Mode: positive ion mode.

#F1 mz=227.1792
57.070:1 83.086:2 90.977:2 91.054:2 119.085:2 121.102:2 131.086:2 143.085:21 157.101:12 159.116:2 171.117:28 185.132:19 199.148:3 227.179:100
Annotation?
The ion is C17H23+. Retention time: 8.1 min.

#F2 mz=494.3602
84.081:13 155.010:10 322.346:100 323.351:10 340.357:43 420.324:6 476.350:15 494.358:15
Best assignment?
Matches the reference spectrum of LPE O-20:1: C25H52NO6P, ion [M+H]+. Retention time: 7.7 min.

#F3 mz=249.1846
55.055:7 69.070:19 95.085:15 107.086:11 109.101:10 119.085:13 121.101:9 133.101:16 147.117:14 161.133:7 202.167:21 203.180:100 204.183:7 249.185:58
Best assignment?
Assigned ions: 203.180 C15H23+, 133.101 C10H13+, 95.085 C7H11+, 69.070 C5H9+. Likely formula C16H24O2 ([M+H]+, ion C16H25O2+). Retention time: 7.7 min.

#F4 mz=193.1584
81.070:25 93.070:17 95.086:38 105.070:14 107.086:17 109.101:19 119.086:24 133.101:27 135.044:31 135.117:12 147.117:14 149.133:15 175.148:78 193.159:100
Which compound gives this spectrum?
The ion is C13H21O+. Retention time: 7.9 min.

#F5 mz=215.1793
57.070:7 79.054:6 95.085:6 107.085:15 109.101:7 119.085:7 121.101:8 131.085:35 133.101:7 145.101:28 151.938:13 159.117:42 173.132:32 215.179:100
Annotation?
Assigned ions: 173.132 C13H17+, 159.117 C12H15+, 131.085 C10H11+. The ion is C16H23+. Retention time: 8.1 min.

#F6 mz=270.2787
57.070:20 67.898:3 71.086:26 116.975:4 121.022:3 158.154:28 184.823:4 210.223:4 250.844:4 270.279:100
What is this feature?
Peaks explained: 158.154 C9H20NO+, 71.086 C5H11+, 57.070 C4H9+. Likely formula C17H35NO ([M+H]+, ion C17H36NO+). Retention time: 7.9 min.
Chance of each structure for C17H35NO [M+H]+: N,N-bis(2-ethylhexyl)formamide, CCCCC(CC)CN(C=O)CC(CC)CCCC 28%; N,N-dioctylformamide, CCCCCCCCN(C=O)CCCCCCCC 6%; N-octylnonanamide, CCCCCCCCNC(=O)CCCCCCCC 4%; none of these 62%

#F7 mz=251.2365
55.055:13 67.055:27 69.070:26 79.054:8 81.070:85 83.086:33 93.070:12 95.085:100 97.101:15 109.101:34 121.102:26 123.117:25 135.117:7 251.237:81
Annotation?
The ion is C17H31O+. Retention time: 8.0 min.

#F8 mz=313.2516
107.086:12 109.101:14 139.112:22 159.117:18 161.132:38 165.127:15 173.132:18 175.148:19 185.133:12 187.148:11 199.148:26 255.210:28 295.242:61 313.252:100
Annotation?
Fragment formulas: 295.242 C22H31+, 255.210 C19H27+, 199.148 C15H19+, 161.132 C12H17+. The ion is C22H33O+. Retention time: 8.1 min.
Chance of each structure: CC(C=O)C1CCC2C3=CC=C4CCCCC4(C)C3CCC21C as [M+H]+ 11%; CC(C=O)C1CCC2C3CC=C4CC(O)CCC4(C)C3CCC12C as [M+H-H2O]+ 8%; CC(=O)C1CCC2C3=CC=C4CC(C)CCC4(C)C3CCC12C as [M+H]+ 4%; CC(=O)C1C(C)CC2C3CCC4CC=CCC4(C)C3=CCC21C as [M+H]+ 4%; none of these 73%

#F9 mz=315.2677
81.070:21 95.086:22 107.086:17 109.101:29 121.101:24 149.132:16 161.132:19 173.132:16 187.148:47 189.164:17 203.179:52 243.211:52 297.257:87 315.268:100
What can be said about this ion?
Main product ions: 297.257 C22H33+, 243.211 C18H27+, 203.179 C15H23+, 187.148 C14H19+, 121.101 C9H13+, 109.101 C8H13+. The ion is C22H35O+. Class: Steroids and steroid derivatives. Retention time: 8.0 min.

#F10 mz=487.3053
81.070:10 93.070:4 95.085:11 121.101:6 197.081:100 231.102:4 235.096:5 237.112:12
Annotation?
Assigned ions: 237.112 C13H17O4+, 197.081 C10H13O4+, 95.085 C7H11+, 81.070 C6H9+. The ion is C29H43O6+. Retention time: 7.7 min.

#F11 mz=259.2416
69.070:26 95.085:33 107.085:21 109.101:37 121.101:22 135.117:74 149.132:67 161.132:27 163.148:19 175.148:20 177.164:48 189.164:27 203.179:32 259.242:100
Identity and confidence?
The ion is C19H31+. Retention time: 7.9 min.

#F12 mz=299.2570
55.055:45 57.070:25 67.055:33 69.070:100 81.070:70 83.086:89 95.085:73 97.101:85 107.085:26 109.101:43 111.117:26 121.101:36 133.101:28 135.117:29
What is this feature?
The ion is C18H35O3+. Retention time: 8.1 min.

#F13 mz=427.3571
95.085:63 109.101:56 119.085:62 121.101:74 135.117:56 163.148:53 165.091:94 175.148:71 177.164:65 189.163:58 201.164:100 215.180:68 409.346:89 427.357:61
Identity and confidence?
Fragment formulas: 201.164 C15H21+, 165.091 C10H13O2+. The ion is C29H47O2+. Retention time: 8.0 min.

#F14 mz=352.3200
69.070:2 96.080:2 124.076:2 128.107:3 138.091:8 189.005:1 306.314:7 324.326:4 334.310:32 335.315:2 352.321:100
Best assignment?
Likely formula C22H41NO2 ([M+H]+, ion C22H42NO2+). Retention time: 7.7 min.

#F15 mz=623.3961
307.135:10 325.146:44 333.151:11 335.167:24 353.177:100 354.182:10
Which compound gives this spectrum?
Unassigned. Retention time: 8.1 min.

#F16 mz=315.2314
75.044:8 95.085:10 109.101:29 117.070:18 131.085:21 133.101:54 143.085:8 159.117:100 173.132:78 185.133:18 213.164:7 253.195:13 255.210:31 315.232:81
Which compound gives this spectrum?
Main product ions: 255.210 C19H27+, 173.132 C13H17+, 159.117 C12H15+, 133.101 C10H13+. Likely formula C21H30O2 ([M+H]+, ion C21H31O2+). Class: Prenol lipids. Retention time: 8.1 min.
Chance of each structure for C21H30O2 [M+H]+: Methyl dehydroabietate, COC(=O)C1(C)CCCC2(C)c3ccc(C(C)C)cc3CCC12 45%; none of these 55%

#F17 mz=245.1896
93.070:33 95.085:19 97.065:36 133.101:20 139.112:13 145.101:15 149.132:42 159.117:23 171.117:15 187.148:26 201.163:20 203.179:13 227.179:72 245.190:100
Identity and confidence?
The ion is C17H25O+. Retention time: 8.1 min.

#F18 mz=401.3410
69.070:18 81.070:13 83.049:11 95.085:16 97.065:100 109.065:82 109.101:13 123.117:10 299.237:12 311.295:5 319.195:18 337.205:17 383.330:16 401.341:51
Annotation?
The ion is C27H45O2+. Class: Steroids and steroid derivatives. Retention time: 8.0 min.

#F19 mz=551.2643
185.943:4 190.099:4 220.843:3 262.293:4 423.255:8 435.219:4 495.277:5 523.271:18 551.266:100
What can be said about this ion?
Not annotated. Retention time: 7.7 min.

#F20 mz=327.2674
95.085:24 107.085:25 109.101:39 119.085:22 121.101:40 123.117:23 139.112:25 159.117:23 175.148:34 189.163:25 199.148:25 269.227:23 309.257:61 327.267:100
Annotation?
The ion is C23H35O+. Retention time: 8.1 min.

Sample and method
Source: Mus musculus
MS platform: Q Exactive
Method: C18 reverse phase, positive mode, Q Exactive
Treatment: MV
Time: necropsy
Latitude and longitude as deposited: 42.06 N, 87.67 W
Sleep: sleep deprivation
Material: stool
Extract: methanol-water (1:1)
Strain: C57BL/6N
Title: ONR Primary - Stool
